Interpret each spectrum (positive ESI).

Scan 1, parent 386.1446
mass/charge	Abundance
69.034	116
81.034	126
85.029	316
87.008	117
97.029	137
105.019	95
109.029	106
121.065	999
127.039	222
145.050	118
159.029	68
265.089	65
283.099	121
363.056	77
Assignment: Likely formula C17H20O9 ([M+NH4]+, ion C17H24NO9+). Energy setting: 27.5.
Assigned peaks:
  69.034 = C4H5O+
  81.034 = C5H5O+
  85.029 = C4H5O2+
  87.008 = C3H3O3+
  97.029 = C5H5O2+
  105.019 = C3H5O4+
  109.029 = C6H5O2+
  121.065 = C8H9O+
  127.039 = C6H7O3+
  145.050 = C6H9O4+
  159.029 = C6H7O5+
Candidates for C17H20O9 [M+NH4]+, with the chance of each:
  C=Cc1ccc(OC2OC(COC(=O)CC(=O)O)C(O)C(O)C2O)cc1 (in silico): 0.22
  none of these: 0.78

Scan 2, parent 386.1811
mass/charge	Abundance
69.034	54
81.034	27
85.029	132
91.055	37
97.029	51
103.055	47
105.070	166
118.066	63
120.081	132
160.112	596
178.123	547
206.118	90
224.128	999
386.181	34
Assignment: Likely formula C18H27NO8 ([M+H]+, ion C18H28NO8+). Likely class: Carboxylic acids and derivatives. Energy setting: 27.5.
Assigned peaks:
  69.034 = C4H5O+
  85.029 = C4H5O2+
  97.029 = C5H5O2+
  103.055 = C8H7+
  105.070 = C8H9+
  118.066 = C8H8N+
  120.081 = C8H10N+
  160.112 = C11H14N+
  178.123 = C11H16NO+
  206.118 = C12H16NO2+
  224.128 = C12H18NO3+
  386.181 = precursor
Candidates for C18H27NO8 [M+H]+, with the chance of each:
  CC(CNC(Cc1ccccc1)C(=O)O)OC1OC(CO)C(O)C(O)C1O (in silico): 0.21
  none of these: 0.79

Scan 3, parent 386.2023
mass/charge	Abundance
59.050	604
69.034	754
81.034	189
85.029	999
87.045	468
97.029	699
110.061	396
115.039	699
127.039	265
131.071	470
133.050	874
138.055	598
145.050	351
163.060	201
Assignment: Composition C15H32NO10+; not identified further. Energy setting: 27.5.
Assigned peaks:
  59.050 = C3H7O+
  69.034 = C4H5O+
  81.034 = C5H5O+
  85.029 = C4H5O2+
  87.045 = C4H7O2+
  97.029 = C5H5O2+
  115.039 = C5H7O3+
  127.039 = C6H7O3+
  131.071 = C6H11O3+
  133.050 = C5H9O4+
  145.050 = C6H9O4+
  163.060 = C6H11O5+

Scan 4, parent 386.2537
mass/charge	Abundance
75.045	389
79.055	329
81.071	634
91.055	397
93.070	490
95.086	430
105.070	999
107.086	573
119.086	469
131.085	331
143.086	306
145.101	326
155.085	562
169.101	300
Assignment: Level 3: related to the [M+NH4]+ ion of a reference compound, CC1CCC2(C)C(CC(O)C(O)C23CO3)C1(C)CCC1=CC(O)OC1=O, with +H2 (+2.0157 Da). Likely C20H32O6, observed as [M+NH4]+. Likely change: two more hydrogens (a reduced form). The formula is firmer than the structure. Energy setting: 27.5.
Assigned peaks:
  79.055 = C6H7+
  81.071 = C6H9+
  91.055 = C7H7+
  93.070 = C7H9+
  95.086 = C7H11+
  105.070 = C8H9+
  107.086 = C8H11+
  119.086 = C9H11+
  131.085 = C10H11+
  143.086 = C11H11+
  145.101 = C11H13+
  155.085 = C12H11+
  169.101 = C13H13+

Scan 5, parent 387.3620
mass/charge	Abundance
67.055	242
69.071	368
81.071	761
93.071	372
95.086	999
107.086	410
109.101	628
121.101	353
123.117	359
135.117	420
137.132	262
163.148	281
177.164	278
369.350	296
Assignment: Likely formula C27H46O ([M+H]+, ion C27H47O+). Likely class: Steroids and steroid derivatives. Energy setting: 27.5.
Assigned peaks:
  67.055 = C5H7+
  69.071 = C5H9+
  81.071 = C6H9+
  93.071 = C7H9+
  95.086 = C7H11+
  107.086 = C8H11+
  109.101 = C8H13+
  121.101 = C9H13+
  123.117 = C9H15+
  135.117 = C10H15+
  137.132 = C10H17+
  163.148 = C12H19+
  177.164 = C13H21+
Candidates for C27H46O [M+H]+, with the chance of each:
  CC(C)C=CCC(C)C1CCC2C3CCC4CC(O)CCC4(C)C3CCC12C (in silico): 0.13
  CC(C)CC=CC(C)C1CCC2C(CC=C3CC(O)CCC3C)CCCC12C: 0.08
  CC(CC=CC(C)(C)O)C1CCC2C3CCC4CCCCC4(C)C3CCC12C: 0.07
  none of these: 0.72

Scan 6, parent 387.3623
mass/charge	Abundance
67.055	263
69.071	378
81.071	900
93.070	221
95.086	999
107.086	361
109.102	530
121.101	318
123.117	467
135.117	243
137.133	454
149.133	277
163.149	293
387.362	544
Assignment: Likely formula C27H46O ([M+H]+, ion C27H47O+). Energy setting: 27.5.
Assigned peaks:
  67.055 = C5H7+
  69.071 = C5H9+
  81.071 = C6H9+
  93.070 = C7H9+
  95.086 = C7H11+
  107.086 = C8H11+
  109.102 = C8H13+
  121.101 = C9H13+
  123.117 = C9H15+
  135.117 = C10H15+
  137.133 = C10H17+
  149.133 = C11H17+
  163.149 = C12H19+
  387.362 = precursor
Candidates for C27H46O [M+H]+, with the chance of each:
  CC(C)C=CCC(C)C1CCC2C3CCC4CC(O)CCC4(C)C3CCC12C (in silico): 0.13
  CC(C)CC=CC(C)C1CCC2C(CC=C3CC(O)CCC3C)CCCC12C: 0.08
  CC(CC=CC(C)(C)O)C1CCC2C3CCC4CCCCC4(C)C3CCC12C: 0.07
  none of these: 0.72

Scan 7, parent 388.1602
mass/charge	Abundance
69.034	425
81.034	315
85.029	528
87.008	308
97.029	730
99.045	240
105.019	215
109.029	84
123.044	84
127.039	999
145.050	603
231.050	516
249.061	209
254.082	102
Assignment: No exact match. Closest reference: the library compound, Cc1cc(OC2OC(COC(=O)CC(=O)O)C(O)C(O)C2O)c(C(C)C)cc1O ([M+NH4]+ 432.1864), shifted by -44.0262 (-C2H4O). That gives C17H22O9 ([M+NH4]+). Treat the relationship as a lead only. Energy setting: 27.5.
Assigned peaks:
  69.034 = C4H5O+
  81.034 = C5H5O+
  85.029 = C4H5O2+
  87.008 = C3H3O3+
  97.029 = C5H5O2+
  99.045 = C5H7O2+
  105.019 = C3H5O4+
  109.029 = C6H5O2+
  127.039 = C6H7O3+
  145.050 = C6H9O4+
  231.050 = C9H11O7+

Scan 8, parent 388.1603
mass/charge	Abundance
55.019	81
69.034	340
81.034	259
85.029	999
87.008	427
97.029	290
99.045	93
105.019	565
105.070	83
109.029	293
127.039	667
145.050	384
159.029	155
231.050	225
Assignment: Likely formula C17H22O9 ([M+NH4]+, ion C17H26NO9+). Likely class: Organooxygen compounds. Energy setting: 27.5.
Assigned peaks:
  55.019 = C3H3O+
  69.034 = C4H5O+
  81.034 = C5H5O+
  85.029 = C4H5O2+
  87.008 = C3H3O3+
  97.029 = C5H5O2+
  99.045 = C5H7O2+
  105.019 = C3H5O4+
  105.070 = C8H9+
  109.029 = C6H5O2+
  127.039 = C6H7O3+
  145.050 = C6H9O4+
  159.029 = C6H7O5+
  231.050 = C9H11O7+
Candidates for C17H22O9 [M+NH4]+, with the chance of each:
  O=C(O)CC(=O)OCC1OC(OCCc2ccccc2)C(O)C(O)C1O (in silico): 0.15
  none of these: 0.85

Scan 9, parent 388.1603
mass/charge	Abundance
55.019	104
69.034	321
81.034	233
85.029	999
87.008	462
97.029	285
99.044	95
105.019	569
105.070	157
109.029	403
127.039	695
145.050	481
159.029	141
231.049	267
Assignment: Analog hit: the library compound | Cc1cc(OC2OC(COC(=O)CC(=O)O)C(O)C(O)C2O)c(C(C)C)cc1O | [M+NH4]+ | delta -44.0262 | -C2H4O. Formula C17H22O9, [M+NH4]+. Treat the relationship as a lead only. Energy setting: 27.5.
Assigned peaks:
  55.019 = C3H3O+
  69.034 = C4H5O+
  81.034 = C5H5O+
  85.029 = C4H5O2+
  87.008 = C3H3O3+
  97.029 = C5H5O2+
  99.044 = C5H7O2+
  105.019 = C3H5O4+
  105.070 = C8H9+
  109.029 = C6H5O2+
  127.039 = C6H7O3+
  145.050 = C6H9O4+
  159.029 = C6H7O5+

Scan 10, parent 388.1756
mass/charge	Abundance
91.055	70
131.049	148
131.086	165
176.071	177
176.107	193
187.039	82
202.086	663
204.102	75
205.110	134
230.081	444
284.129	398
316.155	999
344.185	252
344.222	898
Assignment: Composition C21H26NO6+; not identified further. Energy setting: 27.5.
Assigned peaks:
  91.055 = C7H7+
  131.049 = C9H7O+
  131.086 = C10H11+
  176.071 = C10H10NO2+
  176.107 = C11H14NO+
  187.039 = C11H7O3+
  202.086 = C12H12NO2+
  204.102 = C12H14NO2+
  205.110 = C12H15NO2+•
  230.081 = C13H12NO3+
  284.129 = C17H18NO3+
  316.155 = C18H22NO4+ (loss of C3H4O2)

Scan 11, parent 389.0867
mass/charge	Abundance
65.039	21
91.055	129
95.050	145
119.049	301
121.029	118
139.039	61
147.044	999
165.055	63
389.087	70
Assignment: Tentative composition C19H17O9+. Energy setting: 27.5.
Assigned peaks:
  91.055 = C7H7+
  95.050 = C6H7O+
  119.049 = C8H7O+
  121.029 = C7H5O2+
  139.039 = C7H7O3+
  147.044 = C9H7O2+
  165.055 = C9H9O3+
  389.087 = precursor

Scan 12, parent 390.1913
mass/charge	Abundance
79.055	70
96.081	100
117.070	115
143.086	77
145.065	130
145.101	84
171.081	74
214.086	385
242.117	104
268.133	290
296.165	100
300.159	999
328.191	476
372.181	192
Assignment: Likely formula C21H27NO6 ([M+H]+, ion C21H28NO6+). Energy setting: 27.5.
Assigned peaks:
  79.055 = C6H7+
  96.081 = C6H10N+
  117.070 = C9H9+
  143.086 = C11H11+
  145.065 = C10H9O+
  145.101 = C11H13+
  171.081 = C12H11O+
  214.086 = C13H12NO2+
  242.117 = C15H16NO2+
  268.133 = C17H18NO2+
  296.165 = C19H22NO2+ (loss of C2H6O4)
  300.159 = C18H22NO3+ (loss of C3H6O3)
  328.191 = C20H26NO3+ (loss of CH2O3)
  372.181 = C21H26NO5+ (loss of H2O)

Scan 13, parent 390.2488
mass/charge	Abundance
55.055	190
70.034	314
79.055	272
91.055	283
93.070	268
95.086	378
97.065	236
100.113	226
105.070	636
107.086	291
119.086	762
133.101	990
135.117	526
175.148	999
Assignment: Composition C19H36NO7+; not identified further. Energy setting: 27.5.
Assigned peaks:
  55.055 = C4H7+
  79.055 = C6H7+
  91.055 = C7H7+
  93.070 = C7H9+
  95.086 = C7H11+
  97.065 = C6H9O+
  105.070 = C8H9+
  107.086 = C8H11+
  119.086 = C9H11+
  133.101 = C10H13+
  135.117 = C10H15+
  175.148 = C13H19+

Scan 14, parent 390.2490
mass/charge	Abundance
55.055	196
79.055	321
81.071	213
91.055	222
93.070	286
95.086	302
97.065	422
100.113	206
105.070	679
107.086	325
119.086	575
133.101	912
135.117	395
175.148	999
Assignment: Composition C19H36NO7+; not identified further. Energy setting: 27.5.
Assigned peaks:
  55.055 = C4H7+
  79.055 = C6H7+
  81.071 = C6H9+
  91.055 = C7H7+
  93.070 = C7H9+
  95.086 = C7H11+
  97.065 = C6H9O+
  105.070 = C8H9+
  107.086 = C8H11+
  119.086 = C9H11+
  133.101 = C10H13+
  135.117 = C10H15+
  175.148 = C13H19+

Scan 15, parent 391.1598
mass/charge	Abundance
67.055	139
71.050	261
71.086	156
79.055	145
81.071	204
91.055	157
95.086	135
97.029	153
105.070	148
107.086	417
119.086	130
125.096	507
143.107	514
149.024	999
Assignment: Composition C17H27O10+; not identified further. Energy setting: 27.5.
Assigned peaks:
  67.055 = C5H7+
  71.050 = C4H7O+
  71.086 = C5H11+
  79.055 = C6H7+
  81.071 = C6H9+
  91.055 = C7H7+
  95.086 = C7H11+
  97.029 = C5H5O2+
  105.070 = C8H9+
  107.086 = C8H11+
  119.086 = C9H11+
  125.096 = C8H13O+
  143.107 = C8H15O2+
  149.024 = C8H5O3+

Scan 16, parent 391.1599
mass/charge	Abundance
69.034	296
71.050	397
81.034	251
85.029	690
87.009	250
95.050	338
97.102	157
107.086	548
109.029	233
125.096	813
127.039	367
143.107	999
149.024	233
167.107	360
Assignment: Composition C17H27O10+; not identified further. Energy setting: 27.5.
Assigned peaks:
  69.034 = C4H5O+
  71.050 = C4H7O+
  81.034 = C5H5O+
  85.029 = C4H5O2+
  87.009 = C3H3O3+
  95.050 = C6H7O+
  97.102 = C7H13+
  107.086 = C8H11+
  109.029 = C6H5O2+
  125.096 = C8H13O+
  127.039 = C6H7O3+
  143.107 = C8H15O2+
  149.024 = C8H5O3+
  167.107 = C10H15O2+

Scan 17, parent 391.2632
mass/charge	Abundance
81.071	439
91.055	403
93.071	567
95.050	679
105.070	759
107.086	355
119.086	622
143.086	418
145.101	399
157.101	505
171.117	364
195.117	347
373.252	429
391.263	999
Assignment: Tentative composition C27H35O2+. Energy setting: 27.5.
Assigned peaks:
  81.071 = C6H9+
  91.055 = C7H7+
  93.071 = C7H9+
  95.050 = C6H7O+
  105.070 = C8H9+
  107.086 = C8H11+
  119.086 = C9H11+
  143.086 = C11H11+
  145.101 = C11H13+
  157.101 = C12H13+
  171.117 = C13H15+
  195.117 = C15H15+
  373.252 = C27H33O+ (loss of H2O)
  391.263 = precursor

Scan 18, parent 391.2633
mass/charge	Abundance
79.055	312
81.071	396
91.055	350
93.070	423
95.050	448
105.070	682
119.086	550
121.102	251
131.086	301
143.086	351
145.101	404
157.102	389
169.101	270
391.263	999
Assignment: The ion is best explained as C27H35O2+. Energy setting: 27.5.
Assigned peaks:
  79.055 = C6H7+
  81.071 = C6H9+
  91.055 = C7H7+
  93.070 = C7H9+
  95.050 = C6H7O+
  105.070 = C8H9+
  119.086 = C9H11+
  121.102 = C9H13+
  131.086 = C10H11+
  143.086 = C11H11+
  145.101 = C11H13+
  157.102 = C12H13+
  169.101 = C13H13+
  391.263 = precursor

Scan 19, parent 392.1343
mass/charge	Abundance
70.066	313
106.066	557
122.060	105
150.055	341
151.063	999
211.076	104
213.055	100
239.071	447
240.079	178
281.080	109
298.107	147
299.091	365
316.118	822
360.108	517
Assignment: Tentative composition C19H22NO8+. Energy setting: 27.5.
Assigned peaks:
  70.066 = C4H8N+
  106.066 = C7H8N+
  122.060 = C7H8NO+
  150.055 = C8H8NO2+
  151.063 = C8H9NO2+•
  211.076 = C14H11O2+
  213.055 = C13H9O3+
  239.071 = C15H11O3+
  240.079 = C15H12O3+•
  298.107 = C17H16NO4+ (loss of C2H6O4)
  299.091 = C17H15O5+ (loss of C2H7NO3)
  316.118 = C17H18NO5+ (loss of C2H4O3)
  360.108 = C18H18NO7+ (loss of CH4O)

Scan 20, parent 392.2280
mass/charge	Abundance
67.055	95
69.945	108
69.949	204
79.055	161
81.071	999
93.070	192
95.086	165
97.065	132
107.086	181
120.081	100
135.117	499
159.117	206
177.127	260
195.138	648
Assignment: Likely formula C18H30O8 ([M+NH4]+, ion C18H34NO8+). Energy setting: 27.5.
Assigned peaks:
  67.055 = C5H7+
  79.055 = C6H7+
  81.071 = C6H9+
  93.070 = C7H9+
  95.086 = C7H11+
  97.065 = C6H9O+
  107.086 = C8H11+
  135.117 = C10H15+
  159.117 = C12H15+
  177.127 = C12H17O+
  195.138 = C12H19O2+

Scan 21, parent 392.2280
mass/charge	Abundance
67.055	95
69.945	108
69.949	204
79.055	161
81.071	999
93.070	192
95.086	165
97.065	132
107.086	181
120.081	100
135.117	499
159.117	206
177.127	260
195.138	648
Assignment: Likely formula C18H30O8 ([M+NH4]+, ion C18H34NO8+). Energy setting: 27.5.
Assigned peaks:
  67.055 = C5H7+
  79.055 = C6H7+
  81.071 = C6H9+
  93.070 = C7H9+
  95.086 = C7H11+
  97.065 = C6H9O+
  107.086 = C8H11+
  135.117 = C10H15+
  159.117 = C12H15+
  177.127 = C12H17O+
  195.138 = C12H19O2+

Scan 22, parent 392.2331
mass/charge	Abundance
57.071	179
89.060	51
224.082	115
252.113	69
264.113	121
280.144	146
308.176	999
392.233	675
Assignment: Likely formula C24H29N3O2 ([M+H]+, ion C24H30N3O2+). Energy setting: 27.5.
Assigned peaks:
  57.071 = C4H9+
  224.082 = C13H10N3O+
  252.113 = C15H14N3O+
  264.113 = C16H14N3O+
  280.144 = C17H18N3O+
  308.176 = C19H22N3O+ (loss of C5H8O)
  392.233 = precursor

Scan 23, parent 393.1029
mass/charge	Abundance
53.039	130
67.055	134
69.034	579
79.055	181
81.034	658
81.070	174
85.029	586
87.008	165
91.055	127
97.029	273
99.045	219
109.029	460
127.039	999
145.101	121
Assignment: Composition C15H21O12+; not identified further. Energy setting: 27.5.
Assigned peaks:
  53.039 = C4H5+
  67.055 = C5H7+
  69.034 = C4H5O+
  79.055 = C6H7+
  81.034 = C5H5O+
  81.070 = C6H9+
  85.029 = C4H5O2+
  87.008 = C3H3O3+
  91.055 = C7H7+
  97.029 = C5H5O2+
  99.045 = C5H7O2+
  109.029 = C6H5O2+
  127.039 = C6H7O3+
  145.101 = C11H13+

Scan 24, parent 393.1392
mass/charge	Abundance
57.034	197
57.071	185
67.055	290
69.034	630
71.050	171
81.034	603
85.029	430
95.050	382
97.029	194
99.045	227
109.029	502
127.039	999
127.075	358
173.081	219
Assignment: Composition C16H25O11+; not identified further. Energy setting: 27.5.
Assigned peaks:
  57.034 = C3H5O+
  57.071 = C4H9+
  67.055 = C5H7+
  69.034 = C4H5O+
  71.050 = C4H7O+
  81.034 = C5H5O+
  85.029 = C4H5O2+
  95.050 = C6H7O+
  97.029 = C5H5O2+
  99.045 = C5H7O2+
  109.029 = C6H5O2+
  127.039 = C6H7O3+
  127.075 = C7H11O2+
  173.081 = C8H13O4+

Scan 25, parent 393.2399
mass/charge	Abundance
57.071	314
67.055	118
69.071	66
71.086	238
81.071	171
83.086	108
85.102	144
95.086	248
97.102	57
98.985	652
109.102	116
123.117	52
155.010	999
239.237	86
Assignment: Composition C19H38O6P+; not identified further. Energy setting: 27.5.
Assigned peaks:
  57.071 = C4H9+
  67.055 = C5H7+
  69.071 = C5H9+
  71.086 = C5H11+
  81.071 = C6H9+
  83.086 = C6H11+
  85.102 = C6H13+
  95.086 = C7H11+
  97.102 = C7H13+
  98.985 = H4O4P+
  109.102 = C8H13+
  123.117 = C9H15+
  155.010 = C3H8O5P+
  239.237 = C16H31O+
Candidates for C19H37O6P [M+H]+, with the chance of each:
  CPA(16:0/0:0), CCCCCCCCCCCCCCCC(=O)OCC1COP(=O)(O)O1: 0.30
  none of these: 0.70

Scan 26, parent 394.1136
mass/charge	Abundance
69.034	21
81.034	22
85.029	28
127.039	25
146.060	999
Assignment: Precursor ion composition C18H20NO9+; no structure assigned. Energy setting: 27.5.

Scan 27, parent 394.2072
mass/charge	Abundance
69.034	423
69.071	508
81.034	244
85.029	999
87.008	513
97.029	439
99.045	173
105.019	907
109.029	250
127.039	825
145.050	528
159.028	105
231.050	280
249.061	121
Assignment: Likely formula C17H28O9 ([M+NH4]+, ion C17H32NO9+). Energy setting: 27.5.
Assigned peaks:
  69.034 = C4H5O+
  69.071 = C5H9+
  81.034 = C5H5O+
  85.029 = C4H5O2+
  87.008 = C3H3O3+
  97.029 = C5H5O2+
  99.045 = C5H7O2+
  105.019 = C3H5O4+
  109.029 = C6H5O2+
  127.039 = C6H7O3+
  145.050 = C6H9O4+
  159.028 = C6H7O5+
  249.061 = C9H13O8+
Candidates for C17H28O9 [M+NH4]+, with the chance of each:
  C=CCCCCCCOC1OC(COC(=O)CC(=O)O)C(O)C(O)C1O (in silico): 0.14
  none of these: 0.86

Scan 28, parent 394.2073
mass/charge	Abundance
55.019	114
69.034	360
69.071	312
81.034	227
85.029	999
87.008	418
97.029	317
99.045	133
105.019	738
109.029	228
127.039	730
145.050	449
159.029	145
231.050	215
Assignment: Likely formula C17H28O9 ([M+NH4]+, ion C17H32NO9+). Energy setting: 27.5.
Assigned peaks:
  55.019 = C3H3O+
  69.034 = C4H5O+
  69.071 = C5H9+
  81.034 = C5H5O+
  85.029 = C4H5O2+
  87.008 = C3H3O3+
  97.029 = C5H5O2+
  99.045 = C5H7O2+
  105.019 = C3H5O4+
  109.029 = C6H5O2+
  127.039 = C6H7O3+
  145.050 = C6H9O4+
  159.029 = C6H7O5+
Candidates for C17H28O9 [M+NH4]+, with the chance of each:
  C=CCCCCCCOC1OC(COC(=O)CC(=O)O)C(O)C(O)C1O (in silico): 0.14
  none of these: 0.86

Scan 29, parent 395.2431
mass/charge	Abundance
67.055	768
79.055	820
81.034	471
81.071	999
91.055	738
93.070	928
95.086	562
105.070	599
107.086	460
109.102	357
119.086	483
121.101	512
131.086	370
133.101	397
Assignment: Composition C22H35O6+; not identified further. Energy setting: 27.5.
Assigned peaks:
  67.055 = C5H7+
  79.055 = C6H7+
  81.034 = C5H5O+
  81.071 = C6H9+
  91.055 = C7H7+
  93.070 = C7H9+
  95.086 = C7H11+
  105.070 = C8H9+
  107.086 = C8H11+
  109.102 = C8H13+
  119.086 = C9H11+
  121.101 = C9H13+
  131.086 = C10H11+
  133.101 = C10H13+

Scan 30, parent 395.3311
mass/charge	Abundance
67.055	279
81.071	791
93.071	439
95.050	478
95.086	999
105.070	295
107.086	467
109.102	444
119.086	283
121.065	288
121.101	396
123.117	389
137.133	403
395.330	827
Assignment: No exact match. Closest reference: Allobetulin, CC1(C)CCC23CCC4(C)C(CCC5C6(C)CCC(O)C(C)(C)C6CCC54C)C2C1OC3 ([M+H-H2O]+ 425.3778), shifted by -30.0470 (-C2H6). Ion formula C28H43O+. The formula is firmer than the structure. Energy setting: 27.5.
Assigned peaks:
  67.055 = C5H7+
  81.071 = C6H9+
  93.071 = C7H9+
  95.086 = C7H11+
  105.070 = C8H9+
  107.086 = C8H11+
  109.102 = C8H13+
  119.086 = C9H11+
  121.101 = C9H13+
  123.117 = C9H15+
  137.133 = C10H17+
  395.330 = precursor

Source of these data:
Source given for the study: Adiantum capillus-veneris
Acquired on: Q Exactive
Study: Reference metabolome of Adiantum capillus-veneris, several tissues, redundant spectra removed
